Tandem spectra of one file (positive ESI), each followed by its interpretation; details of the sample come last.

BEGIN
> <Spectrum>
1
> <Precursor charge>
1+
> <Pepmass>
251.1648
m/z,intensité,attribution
251.1647,100,C15H23O3+ (precursor)
93.0701,100,C7H9+
169.1226,92,C10H17O2+
133.1014,85,
123.0807,76,
175.1121,68,C12H15O+
111.0807,62,C7H11O+
233.1539,60,C15H21O2+
151.1121,58,C10H15O+
85.0651,50,C5H9O+
99.0442,49,C5H7O2+
125.0963,48,
109.0650,44,C7H9O+
135.0806,43,
105.0701,38,C8H9+
107.0858,37,C8H11+
157.1015,29,C12H13+
145.1014,28,
149.0964,27,
147.1171,26,
193.1228,26,C12H17O2+
81.0702,26,C6H9+
215.1437,26,C15H19O+
191.1433,24,C13H19O+
173.1328,24,C13H17+
95.0857,23,C7H11+
95.0493,21,C6H7O+
119.0858,19,C9H11+
121.0651,18,C8H9O+
131.0858,18,C10H11+
163.1121,16,C11H15O+
113.0599,16,C6H9O2+
91.0544,15,C7H7+
121.1014,15,
99.0806,14,C6H11O+
97.0650,13,C6H9O+
END
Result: Ion formula C15H23O3+; adduct and structure open. Confidence 1.00. tR 3.1 min.

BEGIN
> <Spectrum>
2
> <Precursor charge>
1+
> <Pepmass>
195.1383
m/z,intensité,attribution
99.0442,100,C5H7O2+
137.0963,75,C9H13O+
119.0858,66,C9H11+
135.1170,43,C10H15+
177.1277,38,C12H17O+
159.1172,35,C12H15+
195.1381,32,C12H19O2+ (precursor)
107.0857,29,C8H11+
95.0857,24,C7H11+
93.0701,17,C7H9+
101.0599,17,C5H9O2+
121.1014,13,
133.1014,12,
149.1328,11,C11H17+
125.0963,9,
135.0807,9,
167.1069,9,C10H15O2+
109.1014,8,C8H13+
149.0964,7,
131.0858,7,C10H11+
109.0650,6,C7H9O+
81.0702,6,C6H9+
91.0544,5,C7H7+
105.0701,5,C8H9+
83.0494,4,C5H7O+
151.0757,4,
95.0493,3,
79.0545,3,
85.0651,3,
121.0651,3,
153.1277,3,
97.0650,3,
117.0700,3,
177.0933,3,
123.0806,3,
177.0551,2,
END
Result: Ion formula C12H19O2+; adduct and structure open. Confidence 1.00. tR 3.1 min.

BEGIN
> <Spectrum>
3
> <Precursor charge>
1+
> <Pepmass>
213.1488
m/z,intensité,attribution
125.0964,100,
167.1069,74,C10H15O2+
107.0857,59,C8H11+
85.0651,53,C5H9O+
149.0965,43,
109.0650,42,C7H9O+
195.1021,28,
139.1120,26,C9H15O+
121.1013,23,
131.0858,23,C10H11+
95.0857,22,C7H11+
99.0443,21,C5H7O2+
119.0858,21,C9H11+
93.0701,18,C7H9+
123.0808,17,
81.0702,16,C6H9+
135.1171,16,C10H15+
101.0599,15,C5H9O2+
137.0963,15,C9H13O+
153.0913,15,C9H13O2+
167.0706,13,
97.1015,13,C7H13+
79.0547,13,C6H7+
159.1170,12,C12H15+
177.1277,11,C12H17O+
213.1465,11,C12H21O3+ (precursor)
109.1014,10,C8H13+
105.0701,9,C8H9+
195.1384,9,C12H19O2+
95.0494,9,C6H7O+
135.0806,9,
177.0915,8,
83.0493,8,C5H7O+
91.0544,8,C7H7+
133.1015,8,
113.0601,7,C6H9O2+
END
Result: Ion formula C12H21O3+; adduct and structure open. Confidence 0.99. tR 3.1 min.

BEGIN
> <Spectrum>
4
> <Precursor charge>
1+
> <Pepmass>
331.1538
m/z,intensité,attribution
151.0757,100,C9H11O2+
137.0600,75,C8H9O2+
227.1071,48,C15H15O2+
255.1021,41,C16H15O3+
189.0913,39,C12H13O2+
287.1281,35,C17H19O4+
163.0756,26,C10H11O2+
195.0807,26,C14H11O+
285.1125,24,C17H17O4+
253.1232,23,C17H17O2+
253.0872,20,C16H13O3+
119.0493,18,C8H7O+
149.0600,18,C9H9O2+
91.0543,16,C7H7+
223.0757,15,
157.0651,14,C11H9O+
225.0919,13,C15H13O2+
221.0605,13,
316.0909,13,
268.1634,12,
161.0601,11,C10H9O2+
313.1430,11,C19H21O4+
109.0650,10,C7H9O+
129.0700,10,C10H9+
165.0913,10,C10H13O2+
221.0965,9,C16H13O+
95.0492,9,C6H7O+
267.1015,8,C17H15O3+
331.1571,8,C19H23O5+ (precursor)
167.0860,8,C13H11+
249.0916,7,C17H13O2+
151.0396,7,C8H7O3+
210.1213,7,
211.0757,7,C14H11O2+
135.0807,7,
121.0651,7,C8H9O+
END
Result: Ion formula C19H23O5+; adduct and structure open. Confidence 1.00. tR 3.1 min.

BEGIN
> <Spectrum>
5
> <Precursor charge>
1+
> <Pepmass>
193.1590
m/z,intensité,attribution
193.1589,100,C13H21O+ (precursor)
135.1170,96,C10H15+
175.1485,52,C13H19+
109.1014,48,C8H13+
119.0858,46,C9H11+
133.1014,45,
107.0857,32,C8H11+
95.0857,29,C7H11+
105.0701,28,C8H9+
123.0806,25,
161.0600,24,
121.1014,22,
137.0963,21,C9H13O+
135.0807,21,
93.0701,19,C7H9+
151.1121,17,C10H15O+
109.0650,15,C7H9O+
81.0702,15,C6H9+
133.0650,15,
147.1171,15,
83.0494,15,C5H7O+
149.1327,12,C11H17+
175.1126,12,
123.1169,8,C9H15+
95.0492,7,C6H7O+
151.1483,7,C11H19+
91.0545,7,C7H7+
83.0858,6,C6H11+
149.0965,5,
111.0807,5,C7H11O+
147.0806,5,
85.0651,4,C5H9O+
79.0545,4,C6H7+
165.1277,4,C11H17O+
97.0650,4,C6H9O+
138.1040,4,
END
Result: Ion formula C13H21O+; adduct and structure open. Confidence 1.00. tR 3.2 min.

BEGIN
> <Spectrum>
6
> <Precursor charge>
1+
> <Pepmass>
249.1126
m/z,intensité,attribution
249.1126,100,C14H17O4+ (precursor)
159.0808,33,C11H11O+
187.0757,24,C12H11O2+
131.0857,18,C10H11+
204.0786,16,C12H12O3+•
189.0914,13,C12H13O2+
161.0964,10,C11H13O+
231.1022,10,C14H15O3+
129.0701,10,C10H9+
171.0807,7,C12H11O+
157.0652,7,C11H9O+
189.1274,7,
191.1069,7,C12H15O2+
143.0858,6,C11H11+
231.1377,6,
216.0786,5,C13H12O3+•
170.0729,5,C12H10O+•
221.1178,4,C13H17O3+
128.0623,4,C10H8+•
145.0650,4,C10H9O+
141.0700,4,C11H9+
203.0706,4,C12H11O3+
199.0756,4,C13H11O2+
245.0703,3,
173.0600,3,C11H9O2+
171.1168,3,C13H15+
173.0965,3,C12H13O+
144.0571,3,
109.0650,3,C7H9O+
105.0701,3,C8H9+
145.1014,3,
133.1013,3,
207.1382,3,
123.0805,3,
91.0544,3,C7H7+
135.0806,3,
END
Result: Ion formula C14H17O4+; adduct and structure open. Confidence 1.00. tR 3.2 min.

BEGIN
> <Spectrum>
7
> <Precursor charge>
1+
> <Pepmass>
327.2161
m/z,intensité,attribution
109.0650,100,C7H9O+
99.0442,76,C5H7O2+
107.0857,64,C8H11+
123.0806,64,
125.0963,59,
95.0493,55,C6H7O+
93.0700,52,C7H9+
137.0599,46,C8H9O2+
291.1956,42,C18H27O3+
95.0857,40,C7H11+
163.1119,40,C11H15O+
133.1014,39,
85.0651,36,C5H9O+
97.0650,36,C6H9O+
153.0913,35,C9H13O2+
127.0755,35,C7H11O2+
135.0806,34,
81.0702,33,C6H9+
145.1013,32,
149.0963,31,
105.0702,30,C8H9+
109.1014,30,C8H13+
121.1014,29,
111.0806,28,C7H11O+
119.0857,28,C9H11+
137.0963,28,C9H13O+
163.0756,28,C10H11O2+
83.0494,27,C5H7O+
99.0805,27,C6H11O+
181.1224,27,C11H17O2+
143.1067,26,C8H15O2+
141.0911,25,C8H13O2+
175.1118,24,C12H15O+
209.1537,23,C13H21O2+
273.1852,23,C18H25O2+
167.1071,22,C10H15O2+
END
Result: Likely formula C18H30O5 ([M+H]+, ion C18H31O5+). Confidence 0.92. tR 3.2 min.

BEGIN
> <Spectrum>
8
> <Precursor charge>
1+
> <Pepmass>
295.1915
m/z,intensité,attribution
135.0806,100,
159.1171,84,C12H15+
153.0912,74,C9H13O2+
95.0856,67,C7H11+
119.0857,64,C9H11+
137.0962,64,C9H13O+
107.0857,63,C8H11+
123.0805,56,
93.0700,55,C7H9+
109.0649,52,C7H9O+
99.0442,50,C5H7O2+
177.1276,39,C12H17O+
111.0806,37,C7H11O+
99.0805,34,C6H11O+
125.0963,33,
149.0963,33,
201.1275,33,C14H17O+
277.1804,32,C17H25O3+
133.1013,30,
199.1484,28,C15H19+
157.1013,27,C12H13+
193.1225,26,C12H17O2+
165.0912,23,C10H13O2+
97.0649,22,C6H9O+
131.0856,22,C10H11+
259.1698,21,C17H23O2+
105.0701,21,C8H9+
125.0599,20,C7H9O2+
161.0963,20,C11H13O+
219.1384,20,C14H19O2+
127.0755,19,C7H11O2+
81.0702,19,C6H9+
95.0493,19,C6H7O+
135.1169,18,C10H15+
147.1169,18,
85.0650,17,C5H9O+
END
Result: Ion formula C17H27O4+; adduct and structure open. Confidence 1.00. tR 3.2 min.

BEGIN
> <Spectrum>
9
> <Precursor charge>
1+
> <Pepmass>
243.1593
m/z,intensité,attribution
99.0806,100,C6H11O+
183.1382,87,C11H19O2+
97.0649,79,C6H9O+
93.0700,42,C7H9+
165.1276,38,C11H17O+
81.0701,29,C6H9+
137.1326,27,C10H17+
147.1169,24,
95.0856,23,C7H11+
105.0700,19,C8H9+
85.0650,18,C5H9O+
111.0805,16,C7H11O+
107.0856,13,C8H11+
79.0545,10,C6H7+
121.1014,9,
109.0650,8,C7H9O+
123.1168,8,C9H15+
243.1584,7,C13H23O4+ (precursor)
123.0806,6,
119.0856,6,C9H11+
109.1013,6,C8H13+
95.0493,6,C6H7O+
207.1383,5,C13H19O2+
87.0806,5,C5H11O+
127.0754,5,C7H11O2+
99.0442,4,C5H7O2+
137.0964,4,
91.0544,4,
225.1476,3,
181.0494,3,
125.0964,3,
83.0493,3,
149.0963,2,
161.0964,2,
133.1013,2,
179.1065,2,
END
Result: Ion formula C13H23O4+; adduct and structure open. Confidence 0.99. tR 3.2 min.

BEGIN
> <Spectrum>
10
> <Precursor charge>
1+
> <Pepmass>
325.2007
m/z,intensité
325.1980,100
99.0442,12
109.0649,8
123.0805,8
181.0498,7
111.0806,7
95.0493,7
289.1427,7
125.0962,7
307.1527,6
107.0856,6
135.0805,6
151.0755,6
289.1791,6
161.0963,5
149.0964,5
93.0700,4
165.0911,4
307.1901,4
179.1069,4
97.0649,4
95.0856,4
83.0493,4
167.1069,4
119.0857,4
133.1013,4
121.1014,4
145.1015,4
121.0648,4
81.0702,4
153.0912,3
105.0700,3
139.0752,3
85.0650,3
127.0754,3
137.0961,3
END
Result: No confident match or formula. tR 3.2 min.

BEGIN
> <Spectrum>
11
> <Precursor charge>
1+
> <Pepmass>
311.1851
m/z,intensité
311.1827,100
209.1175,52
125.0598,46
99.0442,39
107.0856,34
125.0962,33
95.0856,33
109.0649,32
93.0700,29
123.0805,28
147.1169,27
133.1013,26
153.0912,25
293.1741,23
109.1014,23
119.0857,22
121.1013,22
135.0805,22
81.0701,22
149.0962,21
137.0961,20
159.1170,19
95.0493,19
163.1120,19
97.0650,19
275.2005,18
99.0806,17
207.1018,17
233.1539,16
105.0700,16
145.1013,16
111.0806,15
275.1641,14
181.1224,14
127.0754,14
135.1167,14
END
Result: Unknown. tR 3.2 min.

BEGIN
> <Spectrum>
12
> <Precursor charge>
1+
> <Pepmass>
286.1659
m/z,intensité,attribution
125.0599,100,C7H9O2+
251.1282,79,C14H19O4+
269.1387,68,C14H21O5+
209.1175,54,C12H17O3+
127.0755,32,C7H11O2+
101.0599,17,C5H9O2+
233.1176,16,C14H17O3+
286.1649,14,C14H24NO5+ (precursor)
139.0756,13,C8H11O2+
205.1226,12,C13H17O2+
215.1070,10,C14H15O2+
111.0805,9,C7H11O+
129.0547,8,C6H9O3+
97.0650,8,C6H9O+
191.1069,7,C12H15O2+
113.0599,7,C6H9O2+
187.1119,7,C13H15O+
123.0805,6,
163.1120,6,C11H15O+
141.0912,5,C8H13O2+
95.0857,5,C7H11+
181.1226,4,C11H17O2+
81.0702,4,
173.0967,4,
223.1328,3,
250.1901,3,
164.1157,3,
145.1015,3,
109.0649,3,
99.0443,3,
135.0805,3,
121.0651,2,
83.0494,2,
95.0492,2,
107.0857,2,
END
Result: Likely formula C14H20O5 ([M+NH4]+, ion C14H24NO5+). Confidence 0.99. tR 3.2 min.
Chance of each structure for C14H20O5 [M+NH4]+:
CC1(C2CCC(C3(C)CCC(=O)O3)O2)CCC(=O)O1 0.47
something else 0.53

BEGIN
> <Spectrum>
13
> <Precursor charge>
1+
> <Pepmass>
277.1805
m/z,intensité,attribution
133.1014,100,
173.1328,85,C13H17+
149.1328,74,C11H17+
159.1171,69,C12H15+
201.1639,65,C15H21+
107.0857,63,C8H11+
95.0857,49,C7H11+
121.1014,46,
135.0806,44,
93.0700,43,C7H9+
99.0442,37,C5H7O2+
131.0857,34,C10H11+
277.1813,33,C17H25O3+ (precursor)
119.0857,32,C9H11+
145.1014,31,
123.0806,30,
109.1014,29,C8H13+
109.0649,29,C7H9O+
199.1484,28,C15H19+
105.0700,28,C8H9+
149.0964,28,
157.1014,28,C12H13+
201.1276,25,C14H17O+
259.2061,24,
125.0963,21,
81.0702,21,C6H9+
147.1171,19,
171.1171,18,C13H15+
143.0856,18,C11H11+
161.1327,17,C12H17+
259.1702,15,C17H23O2+
137.0962,15,C9H13O+
111.0807,14,C7H11O+
241.1955,14,
185.1326,14,C14H17+
161.0963,14,C11H13O+
END
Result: Ion formula C17H25O3+; adduct and structure open. Confidence 1.00. Possibly an in-source product of scan 8. tR 3.3 min.

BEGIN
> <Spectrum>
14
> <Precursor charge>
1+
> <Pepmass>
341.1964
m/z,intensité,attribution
111.0806,100,C7H11O+
341.1948,71,C18H29O6+ (precursor)
99.0442,54,C5H7O2+
109.0649,44,C7H9O+
137.0599,43,C8H9O2+
305.1754,41,C18H25O4+
107.0855,35,C8H11+
95.0493,35,C6H7O+
323.1847,34,C18H27O5+
123.0805,33,
95.0857,32,C7H11+
131.0493,30,C9H7O+
125.0963,29,
97.0649,29,C6H9O+
153.0912,28,C9H13O2+
93.0702,28,C7H9+
149.0964,27,
135.0806,25,
163.0758,25,C10H11O2+
291.1008,25,
170.0573,24,C8H10O4+•
169.0496,24,C8H9O4+
139.0750,24,C8H11O2+
85.0650,23,C5H9O+
165.0910,22,C10H13O2+
207.1384,21,C13H19O2+
83.0493,21,C5H7O+
137.0962,20,C9H13O+
133.1014,19,
127.0757,19,C7H11O2+
163.1123,19,C11H15O+
121.0651,19,C8H9O+
125.0602,19,C7H9O2+
119.0854,19,C9H11+
105.0700,19,C8H9+
287.1644,18,C18H23O3+
END
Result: Tentative composition C18H29O6+. This ion alone may not settle the call. Confidence 0.73. tR 3.3 min.

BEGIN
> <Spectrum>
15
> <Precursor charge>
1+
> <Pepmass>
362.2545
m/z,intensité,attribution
99.0442,100,C5H7O2+
291.1957,98,C18H27O3+
327.2173,88,C18H31O5+
125.0962,73,
309.2064,69,C18H29O4+
123.0806,63,
107.0857,56,C8H11+
109.0650,53,C7H9O+
181.1224,51,C11H17O2+
93.0700,41,C7H9+
153.0912,40,C9H13O2+
209.1537,40,
163.1120,38,C11H15O+
273.1853,38,C18H25O2+
121.1012,38,
167.1069,38,C10H15O2+
143.1070,36,C8H15O2+
95.0492,35,C6H7O+
85.0649,35,C5H9O+
133.1014,35,
95.0857,33,C7H11+
81.0702,32,C6H9+
149.0962,32,
97.0651,31,C6H9O+
127.0756,30,C7H11O2+
137.0962,30,C9H13O+
141.0911,29,C8H13O2+
151.1121,29,C10H15O+
109.1013,29,C8H13+
125.0598,29,C7H9O2+
111.0807,29,C7H11O+
119.0854,28,C9H11+
327.1808,28,
99.0807,26,C6H11O+
135.0805,26,
173.1327,26,C13H17+
END
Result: Likely formula C18H32O6 ([M+NH4]+, ion C18H36NO6+). Confidence 0.95. tR 3.3 min.
Chance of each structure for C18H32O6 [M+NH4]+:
delta14-10-PhytoF, CCC(O)C=CC1OC(C(O)CCCCCCCC(=O)O)CC1O 0.06
delta14-9-PhytoF, CCC(O)C=CC(O)C1CC(O)C(CCCCCCCC(=O)O)O1 0.05
FA 18:2+4O, CCC(O)C1CC(O)C(C=CC(O)CCCCCCCC(=O)O)O1 0.04
something else 0.85

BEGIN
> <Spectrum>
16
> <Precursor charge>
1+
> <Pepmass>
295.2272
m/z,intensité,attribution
99.0442,100,C5H7O2+
173.1327,82,
133.1013,69,
201.1639,63,C15H21+
159.1170,53,C12H15+
149.1327,52,C11H17+
107.0857,44,C8H11+
259.2060,43,C18H27O+
93.0700,41,C7H9+
95.0856,41,C7H11+
141.0911,37,C8H13O2+
135.0805,37,
109.0649,36,C7H9O+
121.1013,36,
125.0962,34,
123.0806,32,
119.0856,25,C9H11+
109.1013,24,C8H13+
145.1013,23,
131.0857,22,C10H11+
157.1014,21,C12H13+
199.1483,21,C15H19+
81.0701,20,C6H9+
161.1327,19,C12H17+
277.2166,19,C18H29O2+
105.0701,18,C8H9+
147.1170,17,
137.0962,17,C9H13O+
241.1953,16,C18H25+
153.0912,16,C9H13O2+
99.0806,16,C6H11O+
191.1432,15,C13H19O+
111.0806,15,C7H11O+
295.2270,15,C18H31O3+ (precursor)
185.1326,14,
201.1276,14,
END
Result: Ion formula C18H31O3+; adduct and structure open. Confidence 1.00. tR 3.3 min.

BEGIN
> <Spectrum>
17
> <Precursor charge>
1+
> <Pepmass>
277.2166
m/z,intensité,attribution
133.1013,100,
173.1327,81,C13H17+
149.1327,80,C11H17+
201.1639,66,C15H21+
107.0856,53,C8H11+
159.1170,51,C12H15+
121.1013,49,
93.0700,40,C7H9+
95.0856,39,C7H11+
131.0856,30,C10H11+
145.1013,27,
259.2063,27,C18H27O+
109.1013,27,C8H13+
105.0701,24,C8H9+
119.0857,24,C9H11+
99.0441,22,C5H7O2+
199.1483,20,C15H19+
157.1014,20,
135.0806,19,
109.0649,18,C7H9O+
277.2171,18,C18H29O2+ (precursor)
147.1169,18,
241.1954,17,C18H25+
171.1171,17,
81.0701,17,C6H9+
123.0805,17,
185.1327,16,
161.1326,15,C12H17+
191.1432,13,C13H19O+
125.0963,13,
143.0857,12,C11H11+
149.0966,12,
201.1280,9,
135.1168,9,C10H15+
141.0910,9,C8H13O2+
137.0963,8,C9H13O+
END
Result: Ion formula C18H29O2+; adduct and structure open. Confidence 1.00. tR 3.3 min.

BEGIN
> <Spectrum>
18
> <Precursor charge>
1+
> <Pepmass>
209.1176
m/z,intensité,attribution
191.1068,100,C12H15O2+
109.0649,75,C7H9O+
145.1013,72,
163.1119,63,C11H15O+
151.0755,51,C9H11O2+
99.0442,43,C5H7O2+
149.0963,26,
105.0700,20,C8H9+
107.0856,19,C8H11+
209.1174,16,C12H17O3+ (precursor)
149.0599,15,C9H9O2+
93.0700,14,C7H9+
147.1169,14,
119.0856,13,C9H11+
121.0649,12,C8H9O+
173.0963,11,C12H13O+
131.0856,11,C10H11+
135.1169,10,C10H15+
81.0701,10,C6H9+
133.1013,9,
121.1012,9,
123.0805,9,
177.0548,9,
151.1117,9,C10H15O+
167.1068,8,C10H15O2+
83.0494,7,C5H7O+
91.0543,7,C7H7+
85.0286,7,C4H5O2+
135.0806,6,
153.0911,6,C9H13O2+
106.0414,6,
95.0492,6,C6H7O+
173.1327,5,
117.0699,4,C9H9+
79.0545,4,
85.0650,4,
END
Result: Ion formula C12H17O3+; adduct and structure open. Confidence 1.00. tR 3.3 min.

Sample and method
Acquired on: Q Exactive
This injection: run type: blank
Title: Homechem LCMS data
MassIVE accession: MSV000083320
